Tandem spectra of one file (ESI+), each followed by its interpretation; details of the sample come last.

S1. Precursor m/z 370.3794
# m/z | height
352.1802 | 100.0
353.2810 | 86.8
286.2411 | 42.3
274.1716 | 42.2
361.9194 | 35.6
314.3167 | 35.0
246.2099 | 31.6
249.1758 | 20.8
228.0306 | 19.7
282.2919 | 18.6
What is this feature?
No confident match or formula. Observed at 824 s.

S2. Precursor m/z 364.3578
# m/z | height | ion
364.3584 | 100.0 | C24H46NO+ precursor
282.2800 | 3.9 | C18H36NO+
100.1123 | 3.5 | C6H14N+
247.2424 | 1.2 | C18H31+
265.2537 | 0.8 | C18H33O+
97.1009 | 0.5 | C7H13+
Identity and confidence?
Ion C24H46NO+, likely [M+H]+ of C24H45NO; structure open. Observed at 827 s.

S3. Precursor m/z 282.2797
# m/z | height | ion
282.2799 | 100.0 | C18H36NO+ precursor
247.2427 | 23.0 | C18H31+
265.2534 | 20.9 | C18H33O+
97.1014 | 8.9 | C7H13+
114.0915 | 8.2 | C6H12NO+
111.1171 | 7.1 | C8H15+
128.1074 | 6.8 | C7H14NO+
149.1330 | 5.9 | C11H17+
135.1172 | 5.8 | C10H15+
95.0857 | 5.6 | C7H11+
Best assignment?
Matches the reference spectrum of FA 18:1 amide: C18H35NO, ion [M+H]+. Double-bond position and branching are not determined. (fatty acid amide). Observed at 831 s.

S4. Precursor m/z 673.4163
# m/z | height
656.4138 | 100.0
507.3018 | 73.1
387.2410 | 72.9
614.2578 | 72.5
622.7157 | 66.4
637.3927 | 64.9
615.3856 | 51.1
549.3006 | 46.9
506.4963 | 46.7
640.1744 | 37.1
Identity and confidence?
Not annotated. Observed at 833 s.

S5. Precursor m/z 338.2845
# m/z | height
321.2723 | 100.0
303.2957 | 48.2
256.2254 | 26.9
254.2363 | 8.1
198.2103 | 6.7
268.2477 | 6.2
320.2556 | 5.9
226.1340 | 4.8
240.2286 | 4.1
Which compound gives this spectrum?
No confident match or formula. Observed at 849 s.

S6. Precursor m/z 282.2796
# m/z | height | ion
282.2798 | 100.0 | C18H36NO+ precursor
247.2428 | 22.6 | C18H31+
265.2532 | 21.9 | C18H33O+
97.1013 | 9.4 | C7H13+
114.0916 | 8.9 | C6H12NO+
111.1171 | 7.2 | C8H15+
135.1171 | 6.1 | C10H15+
149.1329 | 5.9 | C11H17+
128.1073 | 5.8 | C7H14NO+
95.0856 | 5.4 | C7H11+
Best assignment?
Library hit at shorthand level: FA 18:1 amide | C18H35NO | [M+H]+. (fatty acid amide). Observed at 852 s.

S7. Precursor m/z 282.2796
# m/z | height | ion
282.2800 | 100.0 | C18H36NO+ precursor
247.2428 | 23.8 | C18H31+
265.2534 | 22.0 | C18H33O+
97.1014 | 9.1 | C7H13+
114.0917 | 8.3 | C6H12NO+
111.1170 | 7.1 | C8H15+
135.1172 | 6.9 | C10H15+
128.1072 | 6.3 | C7H14NO+
149.1329 | 6.1 | C11H17+
109.1014 | 5.3 | C8H13+
Best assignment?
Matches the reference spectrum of FA 18:1 amide: C18H35NO, ion [M+H]+. Compound class: fatty acid amide. Observed at 872 s.

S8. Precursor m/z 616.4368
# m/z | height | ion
173.1328 | 100.0 | C13H17+
255.2115 | 36.3 | C19H27+
271.2067 | 21.4 | C19H27O+
471.3278 | 8.0 | C33H43O2+
189.1280 | 7.3 | C13H17O+
185.1334 | 5.0 | C14H17+
What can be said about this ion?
Ion C40H58NO4+, likely [M+NH4]+ of C40H54O4; structure open. Likely class: Prenol lipids. Observed at 875 s.

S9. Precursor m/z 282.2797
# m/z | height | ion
282.2800 | 100.0 | C18H36NO+ precursor
265.2536 | 23.4 | C18H33O+
247.2428 | 21.1 | C18H31+
97.1013 | 9.1 | C7H13+
114.0917 | 8.0 | C6H12NO+
149.1330 | 6.7 | C11H17+
135.1171 | 6.6 | C10H15+
128.1074 | 6.5 | C7H14NO+
111.1170 | 5.8 | C8H15+
95.0857 | 5.6 | C7H11+
Which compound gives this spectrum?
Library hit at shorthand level: FA 18:1 amide | C18H35NO | [M+H]+. Double-bond position and branching are not determined. Belongs to fatty acid amide. Observed at 882 s.

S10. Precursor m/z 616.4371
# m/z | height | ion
173.1332 | 100.0 | C13H17+
255.2113 | 29.8 | C19H27+
271.2053 | 20.7 | C19H27O+
553.4038 | 15.0 | C39H53O2+
556.4719 | 7.8 | 
552.2095 | 7.6 | 
267.3168 | 6.5 | 
149.0954 | 5.6 | 
237.2830 | 4.9 | 
228.9053 | 4.9 | 
Which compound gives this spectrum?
Ion C40H58NO4+, likely [M+NH4]+ of C40H54O4; structure open. Likely class: Prenol lipids. Observed at 886 s.

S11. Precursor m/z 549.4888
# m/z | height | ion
549.4888 | 100.0 | C35H65O4+ precursor
95.0856 | 34.2 | C7H11+
109.1014 | 23.2 | C8H13+
97.1013 | 19.3 | C7H13+
123.1171 | 18.4 | C9H15+
121.1013 | 17.7 | C9H13+
237.2216 | 16.6 | C16H29O+
135.1171 | 16.3 | C10H15+
239.2372 | 11.5 | C16H31O+
111.1170 | 11.3 | C8H15+
Best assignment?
Ion C35H65O4+, likely [M+H-H2O]+ of C35H66O5; structure open. Likely class: Glycerolipids. Observed at 911 s.

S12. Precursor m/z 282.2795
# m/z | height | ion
282.2800 | 100.0 | C18H36NO+ precursor
247.2428 | 22.6 | C18H31+
265.2534 | 21.1 | C18H33O+
97.1014 | 10.0 | C7H13+
111.1171 | 8.8 | C8H15+
114.0916 | 8.2 | C6H12NO+
128.1073 | 7.1 | C7H14NO+
135.1171 | 6.3 | C10H15+
149.1327 | 6.0 | C11H17+
95.0857 | 5.6 | C7H11+
What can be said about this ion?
Lipid FA 18:1 amide (C18H35NO, [M+H]+), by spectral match. Double-bond position and branching are not determined. Belongs to fatty acid amide. Observed at 913 s.

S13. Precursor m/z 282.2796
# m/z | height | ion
282.2799 | 100.0 | C18H36NO+ precursor
265.2534 | 17.6 | C18H33O+
247.2428 | 14.7 | C18H31+
97.1014 | 4.4 | C7H13+
114.0914 | 3.5 | C6H12NO+
111.1171 | 3.1 | C8H15+
149.1329 | 3.0 | C11H17+
135.1173 | 2.9 | C10H15+
128.1073 | 2.7 | C7H14NO+
142.1232 | 2.6 | C8H16NO+
Best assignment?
C18H35NO, seen as [M+H]+: FA 18:1 amide. (fatty acid amide). Observed at 924 s.

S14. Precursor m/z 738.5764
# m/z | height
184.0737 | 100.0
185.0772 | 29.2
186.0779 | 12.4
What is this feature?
Not annotated. Observed at 931 s.

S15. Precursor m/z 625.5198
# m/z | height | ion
339.2902 | 100.0 | C21H39O3+
625.5198 | 58.7 | C41H69O4+ precursor
95.0857 | 50.0 | C7H11+
119.0858 | 32.2 | C9H11+
121.1014 | 30.2 | C9H13+
109.1013 | 28.1 | C8H13+
133.1014 | 27.6 | C10H13+
203.1801 | 24.8 | C15H23+
97.1013 | 24.4 | C7H13+
91.0544 | 24.1 | C7H7+
Best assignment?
Ion C41H69O4+, likely [M+H-H2O]+ of C41H70O5; structure open. Likely class: Glycerolipids. Observed at 934 s.

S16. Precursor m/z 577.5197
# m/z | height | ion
577.5206 | 100.0 | C37H69O4+ precursor
95.0857 | 36.8 | C7H11+
109.1014 | 24.8 | C8H13+
97.1014 | 19.8 | C7H13+
135.1172 | 15.2 | C10H15+
121.1015 | 15.0 | C9H13+
265.2536 | 14.6 | C18H33O+
123.1171 | 13.6 | C9H15+
239.2380 | 12.3 | C16H31O+
111.1171 | 10.8 | C8H15+
Identity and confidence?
The ion is C37H69O4+. Likely class: Glycerolipids. Observed at 947 s.

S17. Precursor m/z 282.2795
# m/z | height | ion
282.2802 | 100.0 | C18H36NO+ precursor
247.2430 | 16.0 | C18H31+
265.2537 | 14.0 | C18H33O+
97.1014 | 7.6 | C7H13+
114.0917 | 5.8 | C6H12NO+
135.1173 | 4.9 | C10H15+
111.1172 | 4.8 | C8H15+
95.0857 | 4.3 | C7H11+
149.1329 | 4.0 | C11H17+
128.1074 | 3.9 | C7H14NO+
Best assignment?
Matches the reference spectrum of FA 18:1 amide: C18H35NO, ion [M+H]+. Belongs to fatty acid amide. Observed at 948 s.

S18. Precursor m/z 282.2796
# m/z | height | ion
282.2801 | 100.0 | C18H36NO+ precursor
247.2430 | 22.1 | C18H31+
265.2536 | 20.6 | C18H33O+
97.1014 | 9.4 | C7H13+
114.0917 | 7.6 | C6H12NO+
149.1331 | 6.7 | C11H17+
128.1074 | 6.1 | C7H14NO+
111.1172 | 6.1 | C8H15+
135.1173 | 5.9 | C10H15+
95.0857 | 5.9 | C7H11+
Identity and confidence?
FA 18:1 amide, C18H35NO, [M+H]+ (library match). Belongs to fatty acid amide. Observed at 957 s.

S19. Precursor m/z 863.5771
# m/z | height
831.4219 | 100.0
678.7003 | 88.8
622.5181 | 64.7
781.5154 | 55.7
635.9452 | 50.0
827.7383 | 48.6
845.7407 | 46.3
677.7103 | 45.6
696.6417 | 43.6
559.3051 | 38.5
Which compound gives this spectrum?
Unknown. Observed at 963 s.

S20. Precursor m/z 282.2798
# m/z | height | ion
282.2800 | 100.0 | C18H36NO+ precursor
247.2428 | 22.9 | C18H31+
265.2534 | 22.8 | C18H33O+
97.1014 | 10.6 | C7H13+
114.0916 | 7.9 | C6H12NO+
111.1170 | 7.6 | C8H15+
135.1171 | 7.0 | C10H15+
128.1073 | 5.9 | C7H14NO+
149.1329 | 5.8 | C11H17+
95.0858 | 5.2 | C7H11+
Annotation?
FA 18:1 amide, C18H35NO, [M+H]+ (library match). Class: fatty acid amide. Observed at 985 s.

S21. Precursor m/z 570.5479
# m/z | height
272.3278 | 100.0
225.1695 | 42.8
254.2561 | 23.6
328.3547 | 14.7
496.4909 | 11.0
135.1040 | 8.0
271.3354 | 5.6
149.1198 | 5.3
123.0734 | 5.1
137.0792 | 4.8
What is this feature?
No confident match or formula. Observed at 989 s.

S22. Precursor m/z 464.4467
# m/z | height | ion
222.2221 | 100.0 | C15H28N+
240.2328 | 18.9 | C15H30NO+
210.2222 | 12.2 | C14H28N+
Which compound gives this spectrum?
The ion is C30H58NO2+. Likely class: Sphingolipids. Observed at 1016 s.

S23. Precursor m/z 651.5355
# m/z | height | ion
651.5367 | 100.0 | C43H71O4+ precursor
95.0857 | 73.3 | C7H11+
91.0544 | 53.2 | C7H7+
109.1014 | 49.0 | C8H13+
131.0859 | 47.4 | C10H11+
93.0701 | 42.6 | C7H9+
119.0859 | 41.8 | C9H11+
105.0701 | 36.4 | C8H9+
117.0702 | 35.2 | C9H9+
145.1016 | 28.9 | C11H13+
What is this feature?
Ion C43H71O4+, likely [M+H-H2O]+ of C43H72O5; structure open. Likely class: Glycerolipids. Observed at 1028 s.

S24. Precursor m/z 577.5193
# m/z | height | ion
577.5211 | 100.0 | C37H69O4+ precursor
95.0858 | 37.6 | C7H11+
109.1015 | 26.6 | C8H13+
97.1015 | 18.8 | C7H13+
265.2537 | 18.0 | C18H33O+
239.2379 | 14.9 | C16H31O+
123.1172 | 14.1 | C9H15+
135.1173 | 11.6 | C10H15+
121.1015 | 11.6 | C9H13+
111.1171 | 9.3 | C8H15+
Best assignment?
The ion is C37H69O4+. Likely class: Glycerolipids. Observed at 1031 s.

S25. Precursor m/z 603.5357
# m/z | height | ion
603.5358 | 100.0 | C39H71O4+ precursor
95.0856 | 41.2 | C7H11+
265.2532 | 36.2 | C18H33O+
109.1013 | 27.3 | C8H13+
97.1013 | 26.4 | C7H13+
121.1014 | 21.4 | C9H13+
135.1171 | 21.0 | C10H15+
247.2426 | 13.8 | C18H31+
111.1169 | 13.0 | C8H15+
149.1328 | 12.5 | C11H17+
Annotation?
Ion C39H71O4+, likely [M+H-H2O]+ of C39H72O5; structure open. Likely class: Glycerolipids. Observed at 1039 s.

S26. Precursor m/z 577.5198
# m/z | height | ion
577.5206 | 100.0 | C37H69O4+ precursor
95.0857 | 32.8 | C7H11+
109.1014 | 23.2 | C8H13+
97.1014 | 20.1 | C7H13+
121.1015 | 14.7 | C9H13+
135.1172 | 14.0 | C10H15+
123.1171 | 13.2 | C9H15+
265.2535 | 12.9 | C18H33O+
111.1171 | 10.6 | C8H15+
239.2377 | 9.8 | C16H31O+
Which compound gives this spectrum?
The ion is C37H69O4+. Likely class: Glycerolipids. Observed at 1041 s.

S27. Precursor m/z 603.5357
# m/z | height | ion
603.5359 | 100.0 | C39H71O4+ precursor
265.2532 | 38.1 | C18H33O+
95.0856 | 36.8 | C7H11+
135.1171 | 27.4 | C10H15+
121.1014 | 26.8 | C9H13+
97.1013 | 25.7 | C7H13+
109.1013 | 24.8 | C8H13+
247.2426 | 16.9 | C18H31+
111.1170 | 14.8 | C8H15+
149.1328 | 14.7 | C11H17+
Which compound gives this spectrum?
The ion is C39H71O4+. Likely class: Glycerolipids. Observed at 1048 s.

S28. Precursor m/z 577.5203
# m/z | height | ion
577.5208 | 100.0 | C37H69O4+ precursor
95.0857 | 34.0 | C7H11+
109.1014 | 24.1 | C8H13+
97.1014 | 18.8 | C7H13+
265.2535 | 16.6 | C18H33O+
239.2378 | 13.4 | C16H31O+
123.1171 | 13.1 | C9H15+
135.1172 | 11.9 | C10H15+
121.1015 | 11.3 | C9H13+
111.1171 | 8.6 | C8H15+
What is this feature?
The ion is C37H69O4+. Likely class: Glycerolipids. Observed at 1051 s.

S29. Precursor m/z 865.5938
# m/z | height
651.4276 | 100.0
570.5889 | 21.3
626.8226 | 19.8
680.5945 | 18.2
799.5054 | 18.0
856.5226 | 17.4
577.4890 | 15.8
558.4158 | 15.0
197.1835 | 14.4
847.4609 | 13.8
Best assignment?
No annotation. Observed at 1067 s.

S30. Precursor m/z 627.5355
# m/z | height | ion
341.3064 | 100.0 | C21H41O3+
627.5370 | 56.5 | C41H71O4+ precursor
95.0858 | 33.6 | C7H11+
119.0859 | 23.8 | C9H11+
203.1803 | 22.9 | C15H23+
109.1015 | 21.8 | C8H13+
133.1016 | 17.1 | C10H13+
105.0702 | 16.7 | C8H9+
91.0545 | 16.4 | C7H7+
93.0701 | 15.0 | C7H9+
What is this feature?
The ion is C41H71O4+. Likely class: Glycerolipids. Observed at 1069 s.

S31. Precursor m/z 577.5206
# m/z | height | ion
577.5208 | 100.0 | C37H69O4+ precursor
95.0857 | 32.5 | C7H11+
109.1014 | 23.7 | C8H13+
97.1014 | 17.9 | C7H13+
121.1015 | 15.0 | C9H13+
135.1172 | 14.2 | C10H15+
265.2535 | 13.9 | C18H33O+
123.1171 | 13.7 | C9H15+
239.2378 | 10.9 | C16H31O+
111.1171 | 9.5 | C8H15+
Identity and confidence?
The ion is C37H69O4+. Likely class: Glycerolipids. Observed at 1071 s.

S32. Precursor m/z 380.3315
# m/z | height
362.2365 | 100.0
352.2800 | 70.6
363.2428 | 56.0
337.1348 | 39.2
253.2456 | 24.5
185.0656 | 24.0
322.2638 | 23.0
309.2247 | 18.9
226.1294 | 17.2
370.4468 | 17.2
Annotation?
Unknown. Observed at 1101 s.

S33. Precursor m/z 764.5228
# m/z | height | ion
623.5052 | 100.0 | C41H67O4+
339.2904 | 67.7 | C21H39O3+
184.0740 | 32.9 | C5H15NO4P+
95.0857 | 13.6 | C7H11+
265.2536 | 13.1 | C18H33O+
121.1015 | 9.3 | C9H13+
328.2643 | 9.2 | C22H34NO+
131.0859 | 8.8 | C10H11+
109.1014 | 8.1 | C8H13+
201.1645 | 8.1 | C15H21+
Which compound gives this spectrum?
The ion is C43H75NO8P+. Likely class: Glycerophospholipids. Observed at 1108 s.

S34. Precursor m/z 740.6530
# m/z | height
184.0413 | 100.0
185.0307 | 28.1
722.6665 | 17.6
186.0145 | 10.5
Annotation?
No annotation. Observed at 1142 s.

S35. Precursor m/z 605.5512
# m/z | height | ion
605.5519 | 100.0 | C39H73O4+ precursor
95.0857 | 30.8 | C7H11+
109.1014 | 21.3 | C8H13+
97.1014 | 20.7 | C7H13+
265.2534 | 17.3 | C18H33O+
123.1171 | 11.7 | C9H15+
135.1172 | 11.6 | C10H15+
121.1015 | 10.6 | C9H13+
111.1171 | 10.4 | C8H15+
267.2690 | 8.3 | C18H35O+
Best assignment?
The ion is C39H73O4+. Likely class: Glycerolipids. Observed at 1158 s.

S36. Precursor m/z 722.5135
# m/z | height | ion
359.2592 | 100.0 | C23H35O3+
184.0740 | 63.4 | C5H15NO4P+
364.2623 | 31.2 | C18H39NO4P+
266.2852 | 27.2 | C18H36N+
185.0777 | 18.3 | 
131.0859 | 12.0 | C10H11+
119.0859 | 11.9 | C9H11+
129.0551 | 10.1 | C6H9O3+
95.0858 | 9.5 | C7H11+
91.0544 | 9.1 | C7H7+
Which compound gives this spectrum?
The ion is C41H73NO7P+. Likely class: Glycerophospholipids. Observed at 1167 s.

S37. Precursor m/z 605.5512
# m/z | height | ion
605.5527 | 100.0 | C39H73O4+ precursor
95.0858 | 31.7 | C7H11+
109.1015 | 23.1 | C8H13+
97.1015 | 21.1 | C7H13+
265.2537 | 18.9 | C18H33O+
121.1016 | 13.7 | C9H13+
135.1173 | 13.0 | C10H15+
111.1172 | 12.6 | C8H15+
123.1172 | 12.4 | C9H15+
267.2694 | 9.4 | C18H35O+
Annotation?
The ion is C39H73O4+. Likely class: Glycerolipids. Observed at 1168 s.

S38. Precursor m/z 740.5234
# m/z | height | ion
599.5056 | 100.0 | C39H67O4+
313.2750 | 77.0 | C19H37O3+
184.0741 | 64.8 | C5H15NO4P+
203.1804 | 13.4 | C15H23+
95.0858 | 10.9 | C7H11+
239.2380 | 9.7 | C16H31O+
119.0858 | 9.0 | C9H11+
330.2803 | 8.4 | C22H36NO+
109.1015 | 6.5 | C8H13+
133.1015 | 6.2 | C10H13+
Identity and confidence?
The ion is C41H75NO8P+. Likely class: Glycerophospholipids. Observed at 1177 s.

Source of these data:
Source: Homo sapiens
Mass spectrometer: LTQ Orbitrap Velos
Strain: HEK293T-ACE2
Material: cells
Treatment: mock infection
Project: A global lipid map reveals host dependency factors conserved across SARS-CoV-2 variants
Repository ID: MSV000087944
